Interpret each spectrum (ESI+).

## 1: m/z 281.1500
W, below 8%: 107.0855 / 120.0811 [C8H10N+ (loss of C6H11NO4)] / 161.0960 [C11H13O+ (loss of C3H8N2O3)] / 162.0411 / 165.1026 [C9H13N2O+ (loss of C5H8O3)] / 175.0752 / 175.1117 [C12H15O+ (loss of C2H6N2O3)] / 189.0912 / 192.1016 [C11H14NO2+ (loss of C3H7NO2)] / 218.1180 / 235.1083 [C12H15N2O3+ (loss of C2H6O)] / 235.1452 [C13H19N2O2+ (loss of CH2O2)] / 236.0920 / 245.1297 [C14H17N2O2+ (loss of 2 H2O)] / 246.1120 [C14H16NO3+ (loss of H2O + NH3)] / 249.0938 / 249.1231 [C13H17N2O3+ (loss of CH4O)] / 263.1039 / 264.1230 [C14H18NO4+ (loss of NH3)] | M, 8-33%: 147.0918 [C9H11N2+ (loss of C5H10O4)] / 263.1389 [C14H19N2O3+ (loss of H2O)] | S, above 33% of base peak: 281.1497 [C14H21N2O4+ precursor]
ID: The ion is C14H21N2O4+. (p = 0.94). RT 2.8 min.

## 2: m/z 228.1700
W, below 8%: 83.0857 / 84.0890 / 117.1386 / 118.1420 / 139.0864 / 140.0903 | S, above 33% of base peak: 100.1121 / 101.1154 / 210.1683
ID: Unassigned. RT 2.9 min.

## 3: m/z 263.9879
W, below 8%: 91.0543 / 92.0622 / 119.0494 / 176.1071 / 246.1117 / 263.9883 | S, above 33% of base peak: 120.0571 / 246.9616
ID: No annotation. RT 2.9 min.

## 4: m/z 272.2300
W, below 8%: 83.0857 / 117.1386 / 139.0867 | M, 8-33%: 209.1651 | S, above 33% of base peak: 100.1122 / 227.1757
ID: Unknown. RT 2.9 min.

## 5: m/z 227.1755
W, below 8%: 83.0857 [C6H11+ (loss of C6H12N2O2)] / 117.1387 / 139.0865 | M, 8-33%: 209.1650 [C12H21N2O+ (loss of H2O)] | S, above 33% of base peak: 100.1121 [C6H14N+ (loss of C6H9NO2)] / 227.1756 [C12H23N2O2+ precursor]
ID: The ion is C12H23N2O2+. (p = 1.00). RT 2.9 min.

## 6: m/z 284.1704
W, below 8%: 97.0283 / 111.0441 / 133.0858 [C6H13O3+ (loss of C5H13NO4)] / 192.1006 / 194.1178 [C11H16NO2+ (loss of H10O5)] / 220.0612 / 220.0973 / 248.0914 / 248.1283 / 266.0656 / 266.1404 / 266.1765 | M, 8-33%: 89.0599 [C4H9O2+ (loss of C7H17NO5)] / 117.0547 [C5H9O3+ (loss of C6H17NO4)] / 150.0551 [C8H8NO2+ (loss of C3H18O5)] / 161.0811 / 210.1853 / 238.1071 / 249.1339 [C11H21O6+ (loss of H2O + NH3)] / 266.1025 / 267.1414 | S, above 33% of base peak: 99.0442 [C5H7O2+ (loss of C6H19NO5)]
ID: C11H26NO7+; most likely C11H22O7 as [M+NH4]+. No structure assigned. (p = 0.98). RT 3.0 min.

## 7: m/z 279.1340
W, below 8%: 110.0601 [C6H8NO+ (loss of C8H11NO3)] / 119.0858 [C9H11+ (loss of C5H8N2O4)] / 131.0857 [C10H11+ (loss of C4H8N2O4)] / 145.1016 [C11H13+ (loss of C3H6N2O4)] / 149.0234 [C8H5O3+ (loss of C6H14N2O)] / 159.0810 [C11H11O+ (loss of C3H8N2O3)] / 173.0957 [C12H13O+ (loss of C2H6N2O3)] / 188.1074 [C12H14NO+ (loss of C2H5NO3)] / 216.1027 [C13H14NO2+ (loss of CH5NO2)] / 217.1340 [C13H17N2O+ (loss of CH2O3)] / 219.1134 [C12H15N2O2+ (loss of C2H4O2)] / 229.0993 / 233.1314 / 234.1119 [C13H16NO3+ (loss of CH3NO)] / 235.1449 [C13H19N2O2+ (loss of CO2)] / 243.1130 [C14H15N2O2+ (loss of 2 H2O)] / 247.1080 [C13H15N2O3+ (loss of CH4O)] / 261.0891 / 261.1590 / 262.1062 | S, above 33% of base peak: 261.1236 [C14H17N2O3+ (loss of H2O)] / 279.1347 [C14H19N2O4+ precursor]
ID: The ion is C14H19N2O4+. (p = 0.95). RT 3.0 min.

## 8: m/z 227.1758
W, below 8%: 83.0857 [C6H11+ (loss of C6H12N2O2)] / 86.0967 / 93.0700 / 107.0855 / 111.0440 / 121.0645 / 121.1012 / 125.0598 / 135.0808 / 139.0753 / 139.0866 / 149.0600 / 149.0966 / 163.0757 / 167.0703 / 181.0858 / 209.0820 / 209.1008 / 210.1126 | M, 8-33%: 209.1651 [C12H21N2O+ (loss of H2O)] | S, above 33% of base peak: 100.1122 [C6H14N+ (loss of C6H9NO2)] / 227.1757 [C12H23N2O2+ precursor]
ID: The ion is C12H23N2O2+. (p = 1.00). RT 3.0 min.

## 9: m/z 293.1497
W, below 8%: 124.0760 [C7H10NO+ (loss of C8H11NO3)] / 127.0501 [C5H7N2O2+ (loss of C10H14O2)] / 162.0918 [C10H12NO+ (loss of C5H9NO3)] / 165.0912 [C10H13O2+ (loss of C5H8N2O2)] / 187.0753 [C12H11O2+ (loss of C3H10N2O2)] / 187.1122 [C13H15O+ (loss of C2H6N2O3)] / 215.1196 / 216.1258 / 219.0710 / 231.1136 [C13H15N2O2+ (loss of C2H6O2)] / 233.1320 / 243.1132 [C14H15N2O2+ (loss of CH6O2)] / 247.1057 / 247.1477 / 248.1279 [C14H18NO3+ (loss of CH3NO)] / 249.1603 [C14H21N2O2+ (loss of CO2)] / 257.1276 / 261.1234 [C14H17N2O3+ (loss of CH4O)] / 275.1028 / 276.1242 [C15H18NO4+ (loss of NH3)] | M, 8-33%: 275.1393 [C15H19N2O3+ (loss of H2O)] | S, above 33% of base peak: 293.1505 [C15H21N2O4+ precursor]
ID: The ion is C15H21N2O4+. (p = 1.00). RT 3.0 min.

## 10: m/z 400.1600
M, 8-33%: 85.0287 [C4H5O2+] / 111.0441 [C6H7O2+] / 215.1066 [C14H15O2+ (loss of C4H11NO7)] / 231.1004 / 255.1018 [C16H15O3+ (loss of C2H11NO6)] / 259.0964 [C15H15O4+ (loss of C3H11NO5)] / 305.1025 [C16H17O6+ (loss of C2H9NO3)] / 319.0813 [C16H15O7+ (loss of C2H11NO2)] / 329.1019 [C18H17O6+ (loss of H9NO3)] / 329.1388 / 347.1497 / 365.0859 / 382.1497 [C18H24NO8+ (loss of H2O)] | S, above 33% of base peak: 144.0809 / 273.1123 [C16H17O4+ (loss of C2H9NO5)] / 301.1073 [C17H17O5+ (loss of CH9NO4)] / 319.1180 [C17H19O6+ (loss of CH7NO3)] / 337.1288 [C17H21O7+ (loss of CH5NO2)] / 347.1130 [C18H19O7+ (loss of 2 H2O + NH3)] / 365.1241 [C18H21O8+ (loss of H2O + NH3)] / 383.1367 / 400.1549
ID: The ion is C18H26NO9+. (p = 1.00). RT 3.0 min.

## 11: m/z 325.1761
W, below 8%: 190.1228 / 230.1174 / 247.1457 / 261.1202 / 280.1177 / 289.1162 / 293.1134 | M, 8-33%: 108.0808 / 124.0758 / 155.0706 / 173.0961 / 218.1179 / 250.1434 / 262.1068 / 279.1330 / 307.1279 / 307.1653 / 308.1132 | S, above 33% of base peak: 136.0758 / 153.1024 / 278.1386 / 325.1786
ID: Not annotated. RT 3.0 min.

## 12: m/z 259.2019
W, below 8%: 83.0494 / 83.0858 / 84.0813 / 97.0650 / 101.0599 / 109.0649 / 115.0756 / 117.1387 [C6H17N2+ (loss of C7H10O3)] / 123.0805 / 125.0600 / 129.0546 [C6H9O3+ (loss of C7H18N2)] / 139.0757 / 143.0707 / 147.0656 / 182.1545 / 210.1490 [C12H20NO2+ (loss of CH7NO)] / 231.1137 | M, 8-33%: 111.0441 [C6H7O2+ (loss of C7H20N2O)] / 209.1651 [C12H21N2O+ (loss of CH6O2)] / 227.1758 [C12H23N2O2+ (loss of CH4O)] | S, above 33% of base peak: 100.1122 [C6H14N+ (loss of C7H13NO3)] / 259.2024 [C13H27N2O3+ precursor]
ID: C13H27N2O3+; most likely C13H26N2O3 as [M+H]+. No structure assigned. (p = 0.97). RT 3.1 min.
Ranked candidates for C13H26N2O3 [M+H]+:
  methyl 6-(6-aminohexylamino)-6-oxohexanoate, COC(=O)CCCCC(=O)NCCCCCCN, p=45%
  7-(6-aminohexylamino)-7-oxoheptanoic acid, NCCCCCCNC(=O)CCCCCC(=O)O, p=18%
  other, p=37%

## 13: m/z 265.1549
W, below 8%: 124.0759 / 125.0959 / 126.0929 / 142.0877 / 143.1070 / 159.0816 / 176.1074 / 177.0548 / 177.1035 / 178.1109 / 203.1190 / 203.1546 / 206.1190 / 219.1150 / 220.0977 / 229.1353 / 233.1299 / 247.1140 / 248.1264 | M, 8-33%: 219.1498 [C13H19N2O+ (loss of CH2O2)] | S, above 33% of base peak: 247.1442 [C14H19N2O2+ (loss of H2O)] / 265.1547 [C14H21N2O3+ precursor]
ID: The ion is C14H21N2O3+. (p = 1.00). RT 3.1 min.

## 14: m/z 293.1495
W, below 8%: 97.0649 [C6H9O+ (loss of C9H12N2O3)] / 122.0606 [C7H8NO+ (loss of C8H13NO3)] / 124.0758 [C7H10NO+ (loss of C8H11NO3)] / 130.0864 [C6H12NO2+ (loss of C9H9NO2)] / 136.0759 [C8H10NO+ (loss of C7H11NO3)] / 143.0704 [C7H11O3+ (loss of C8H10N2O)] / 187.1108 / 206.1025 / 231.1499 [C14H19N2O+ (loss of CH2O3)] / 233.1320 / 243.1127 [C14H15N2O2+ (loss of CH6O2)] / 247.1465 / 248.1273 / 257.1282 [C15H17N2O2+ (loss of 2 H2O)] / 261.1236 [C14H17N2O3+ (loss of CH4O)] / 265.1546 [C14H21N2O3+ (loss of CO)] / 275.1039 / 276.0881 / 276.1240 [C15H18NO4+ (loss of NH3)] | M, 8-33%: 147.0916 [C9H11N2+ (loss of C6H10O4)] / 275.1391 [C15H19N2O3+ (loss of H2O)] | S, above 33% of base peak: 293.1504 [C15H21N2O4+ precursor]
ID: The ion is C15H21N2O4+. (p = 0.99). RT 3.1 min.

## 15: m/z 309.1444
W, below 8%: 113.0347 [C4H5N2O2+ (loss of C11H16O3)] / 124.0759 [C7H10NO+ (loss of C8H11NO4)] / 138.0912 [C8H12NO+ (loss of C7H9NO4)] / 145.1012 [C11H13+ (loss of C4H8N2O5)] / 157.1011 [C12H13+ (loss of C3H8N2O5)] / 173.0959 [C12H13O+ (loss of C3H8N2O4)] / 203.1059 [C13H15O2+ (loss of C2H6N2O3)] / 204.1018 [C12H14NO2+ (loss of C3H7NO3)] / 245.1192 / 247.1465 / 264.1232 [C14H18NO4+ (loss of CH3NO)] / 273.1213 / 274.1065 / 277.0768 / 277.1179 [C14H17N2O4+ (loss of CH4O)] | M, 8-33%: 246.1127 [C14H16NO3+ (loss of CH5NO2)] / 263.1376 / 291.0964 / 291.1333 [C15H19N2O4+ (loss of H2O)] / 291.1703 / 292.1150 | S, above 33% of base peak: 309.1445 [C15H21N2O5+ precursor]
ID: The ion is C15H21N2O5+. (p = 0.99). RT 3.2 min.

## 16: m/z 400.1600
M, 8-33%: 87.0443 [C4H7O2+] / 95.0492 [C6H7O+] / 213.0913 [C14H13O2+ (loss of C4H13NO7)] / 215.1069 [C14H15O2+ (loss of C4H11NO7)] / 255.1030 / 257.1183 [C16H17O3+ (loss of C2H9NO6)] / 259.0968 [C15H15O4+ (loss of C3H11NO5)] / 275.1282 [C16H19O4+ (loss of C2H7NO5)] / 291.1234 [C16H19O5+ (loss of C2H7NO4)] / 337.0924 [C16H17O8+ (loss of C2H9NO)] / 347.1495 / 365.0857 / 382.1499 [C18H24NO8+ (loss of H2O)] | S, above 33% of base peak: 273.1124 [C16H17O4+ (loss of C2H9NO5)] / 301.1071 [C17H17O5+ (loss of CH9NO4)] / 319.1182 [C17H19O6+ (loss of CH7NO3)] / 329.1020 [C18H17O6+ (loss of H9NO3)] / 337.1288 [C17H21O7+ (loss of CH5NO2)] / 347.1129 [C18H19O7+ (loss of 2 H2O + NH3)] / 365.1239 [C18H21O8+ (loss of H2O + NH3)] / 383.1362 / 400.1602 [C18H26NO9+ precursor]
ID: The ion is C18H26NO9+. (p = 1.00). RT 3.2 min.

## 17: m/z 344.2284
W, below 8%: 87.0442 / 131.0705 / 195.1231 / 221.1387 / 239.1491 / 283.1750 | M, 8-33%: 177.1123 [C8H17O4+ (piece *CCOCCOCCOCCO)] | S, above 33% of base peak: 89.0598 [C4H9O2+ (piece *CCOCCO)] / 133.0860 [C6H13O3+ (piece *CCOCCOCCO)] / 327.2014 [C14H31O8+ (loss of NH3)]
ID: [M+NH4]+ of C14H30O8: heptaethylene glycol, OCCOCCOCCOCCOCCOCCOCCO. (p = 0.96). RT 3.2 min.
Ranked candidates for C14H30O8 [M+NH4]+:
  heptaethylene glycol, OCCOCCOCCOCCOCCOCCOCCO, p=96%
  other, p=4%

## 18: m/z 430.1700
M, 8-33%: 97.0287 [C5H5O2+] / 131.0701 [C6H11O3+] / 215.1069 [C14H15O2+] / 243.1013 / 257.1164 / 285.1119 [C17H17O4+ (loss of C2H11NO6)] / 287.1280 [C17H19O4+ (loss of C2H9NO6)] / 313.1068 [C18H17O5+ (loss of CH11NO5)] / 335.1127 [C17H19O7+ (loss of C2H9NO3)] / 367.1402 [C18H23O8+ (loss of CH5NO2)] / 377.0790 | S, above 33% of base peak: 111.0441 [C6H7O2+] / 303.1234 [C17H19O5+ (loss of C2H9NO5)] / 331.1177 [C18H19O6+ (loss of CH9NO4)] / 349.0915 [C17H17O8+ (loss of C2H11NO2)] / 349.1285 [C18H21O7+ (loss of CH7NO3)] / 359.1120 [C19H19O7+ (loss of H9NO3)] / 367.0984 / 377.1242 [C19H21O8+ (loss of 2 H2O + NH3)] / 395.0955 / 395.1346 [C19H23O9+ (loss of H2O + NH3)] / 413.1514
ID: C19H28NO10+; most likely C19H24O10 as [M+NH4]+. No structure assigned. (p = 0.97). RT 3.2 min.

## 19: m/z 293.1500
W, below 8%: 97.0650 [C6H9O+ (loss of C9H12N2O3)] / 117.0546 [C5H9O3+ (loss of C10H12N2O)] / 124.0755 [C7H10NO+ (loss of C8H11NO3)] / 130.0865 [C6H12NO2+ (loss of C9H9NO2)] / 136.0757 [C8H10NO+ (loss of C7H11NO3)] / 138.0915 [C8H12NO+ (loss of C7H9NO3)] / 158.0608 [C10H8NO+ (loss of C5H13NO3)] / 187.1117 [C13H15O+ (loss of C2H6N2O3)] / 211.1307 / 227.1187 [C14H15N2O+ (loss of CH6O3)] / 229.1422 / 233.1325 / 247.1067 / 247.1469 / 248.1278 [C14H18NO3+ (loss of CH3NO)] / 257.1301 / 261.1236 [C14H17N2O3+ (loss of CH4O)] / 275.1034 / 276.1234 [C15H18NO4+ (loss of NH3)] | M, 8-33%: 99.0441 [C5H7O2+ (loss of C10H14N2O2)] / 275.1391 [C15H19N2O3+ (loss of H2O)] | S, above 33% of base peak: 293.1502 [C15H21N2O4+ precursor]
ID: The ion is C15H21N2O4+. (p = 1.00). RT 3.3 min.

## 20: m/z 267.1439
W, below 8%: 191.0822 / 235.0739 | M, 8-33%: 97.0648 [C6H9O+ (loss of C5H14O6)] / 116.0707 / 119.0856 [C9H11+ (loss of C2H12O7)] / 122.0602 / 146.0601 / 161.0964 / 177.1125 [C8H17O4+ (loss of C3H6O3)] / 179.1187 / 188.0712 / 204.1016 / 205.1703 / 211.1237 / 222.1132 / 231.1502 / 249.1253 / 250.1069 | S, above 33% of base peak: 89.0598 [C4H9O2+ (loss of C7H14O5)] / 117.0547 [C5H9O3+ (loss of C6H14O4)] / 133.0860 [C6H13O3+ (loss of C5H10O4)] / 249.1600
ID: C11H23O7+; most likely C11H22O7 as [M+H]+. No structure assigned. (p = 0.96). RT 3.4 min.

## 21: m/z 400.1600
M, 8-33%: 103.0390 [C4H7O3+] / 201.0909 [C13H13O2+ (loss of C5H13NO7)] / 203.1063 [C13H15O2+ (loss of C5H11NO7)] / 229.1221 [C15H17O2+ (loss of C3H9NO7)] / 257.1173 [C16H17O3+ (loss of C2H9NO6)] / 259.0969 [C15H15O4+ (loss of C3H11NO5)] / 291.1225 [C16H19O5+ (loss of C2H7NO4)] / 301.1430 / 305.1020 [C16H17O6+ (loss of C2H9NO3)] / 329.1018 [C18H17O6+ (loss of H9NO3)] / 329.1386 / 347.1499 / 365.0855 / 365.1612 / 400.1640 [C18H26NO9+ precursor] | S, above 33% of base peak: 273.1126 [C16H17O4+ (loss of C2H9NO5)] / 301.1071 [C17H17O5+ (loss of CH9NO4)] / 319.1180 [C17H19O6+ (loss of CH7NO3)] / 337.1288 [C17H21O7+ (loss of CH5NO2)] / 347.1129 [C18H19O7+ (loss of 2 H2O + NH3)] / 365.1241 [C18H21O8+ (loss of H2O + NH3)] / 383.1342 [C18H23O9+ (loss of NH3)]
ID: C18H26NO9+; most likely C18H22O9 as [M+NH4]+. No structure assigned. (p = 0.97). RT 3.4 min.

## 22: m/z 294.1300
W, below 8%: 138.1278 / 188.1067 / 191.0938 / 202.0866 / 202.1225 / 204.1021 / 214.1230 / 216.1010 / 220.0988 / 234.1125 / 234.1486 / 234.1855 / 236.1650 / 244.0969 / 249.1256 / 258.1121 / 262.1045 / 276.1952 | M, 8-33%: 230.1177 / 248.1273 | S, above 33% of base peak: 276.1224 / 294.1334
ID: Not annotated. RT 3.5 min.

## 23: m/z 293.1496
W, below 8%: 124.0757 [C7H10NO+ (loss of C8H11NO3)] / 133.1013 / 145.1012 [C11H13+ (loss of C4H8N2O4)] / 152.0705 [C8H10NO2+ (loss of C7H11NO2)] / 159.0805 / 165.0542 [C9H9O3+ (loss of C6H12N2O)] / 173.0951 / 187.1104 / 229.1334 [C14H17N2O+ (loss of CH2O2 + H2O)] / 230.1174 / 231.1505 / 233.1315 / 248.1283 [C14H18NO3+ (loss of CH3NO)] / 249.1599 [C14H21N2O2+ (loss of CO2)] / 257.1296 [C15H17N2O2+ (loss of 2 H2O)] / 261.0893 / 261.1236 [C14H17N2O3+ (loss of CH4O)] / 275.1032 / 276.1233 [C15H18NO4+ (loss of NH3)] | M, 8-33%: 247.1452 [C14H19N2O2+ (loss of CH2O2)] | S, above 33% of base peak: 275.1391 [C15H19N2O3+ (loss of H2O)] / 293.1500 [C15H21N2O4+ precursor]
ID: The ion is C15H21N2O4+. (p = 1.00). RT 3.5 min.

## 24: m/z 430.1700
M, 8-33%: 89.0599 [C4H9O2+] / 103.0391 [C4H7O3+] / 113.0599 [C6H9O2+] / 131.0705 [C6H11O3+] / 133.0861 [C6H13O3+] / 187.0968 [C9H15O4+] / 285.1123 [C17H17O4+ (loss of C2H11NO6)] / 303.1223 [C17H19O5+ (loss of C2H9NO5)] / 317.1025 [C17H17O6+ (loss of C2H11NO4)] / 331.1178 [C18H19O6+ (loss of CH9NO4)] / 335.1129 [C17H19O7+ (loss of C2H9NO3)] / 349.0914 [C17H17O8+ (loss of C2H11NO2)] / 349.1285 [C18H21O7+ (loss of CH7NO3)] / 359.1126 [C19H19O7+ (loss of H9NO3)] / 359.1504 / 367.1402 [C18H23O8+ (loss of CH5NO2)] / 395.0947 / 413.1484 / 430.1672 [C19H28NO10+ precursor] | S, above 33% of base peak: 87.0443 [C4H7O2+] / 377.1237 [C19H21O8+ (loss of 2 H2O + NH3)] / 395.1356 [C19H23O9+ (loss of H2O + NH3)]
ID: C19H28NO10+; most likely C19H24O10 as [M+NH4]+. No structure assigned. (p = 0.98). RT 3.6 min.

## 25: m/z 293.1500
W, below 8%: 124.0760 [C7H10NO+ (loss of C8H11NO3)] / 134.0800 / 138.0915 [C8H12NO+ (loss of C7H9NO3)] / 152.0706 [C8H10NO2+ (loss of C7H11NO2)] / 159.0808 [C11H11O+ (loss of C4H10N2O3)] / 173.0960 [C12H13O+ (loss of C3H8N2O3)] / 187.1115 [C13H15O+ (loss of C2H6N2O3)] / 190.1228 [C12H16NO+ (loss of C3H5NO3)] / 202.1227 [C13H16NO+ (loss of C2H5NO3)] / 204.1388 [C13H18NO+ (loss of C2H3NO3)] / 230.1182 [C14H16NO2+ (loss of CH5NO2)] / 232.1337 [C14H18NO2+ (loss of CH3NO2)] / 243.1130 [C14H15N2O2+ (loss of CH6O2)] / 247.1464 / 265.1539 [C14H21N2O3+ (loss of CO)] / 275.1011 / 275.1753 / 276.1230 [C15H18NO4+ (loss of NH3)] | M, 8-33%: 248.1280 [C14H18NO3+ (loss of CH3NO)] / 261.1238 [C14H17N2O3+ (loss of CH4O)] / 275.1387 [C15H19N2O3+ (loss of H2O)] | S, above 33% of base peak: 293.1501 [C15H21N2O4+ precursor]
ID: C15H21N2O4+; most likely C15H20N2O4 as [M+H]+. No structure assigned. (p = 0.74). RT 3.6 min.
Ranked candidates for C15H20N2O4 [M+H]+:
  Bripiodionen, CC(C)C1OC(=C2C(=O)C(CC(N)=O)N=C2O)C=CC1C, p=6%
  Epiderstatin, CC1CC(C)C(O)=NC1=CC(=O)CC1CC(=O)N=C(O)C1, p=5%
  other, p=89%

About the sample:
Source given for the study: environmental samples
Acquired on: Q Exactive
Preparation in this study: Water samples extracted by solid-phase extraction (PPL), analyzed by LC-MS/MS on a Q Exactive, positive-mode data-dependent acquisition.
Extract: solid-phase extraction (PPL)
Material: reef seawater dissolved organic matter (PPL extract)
Setting: coral reef, Moorea
Project: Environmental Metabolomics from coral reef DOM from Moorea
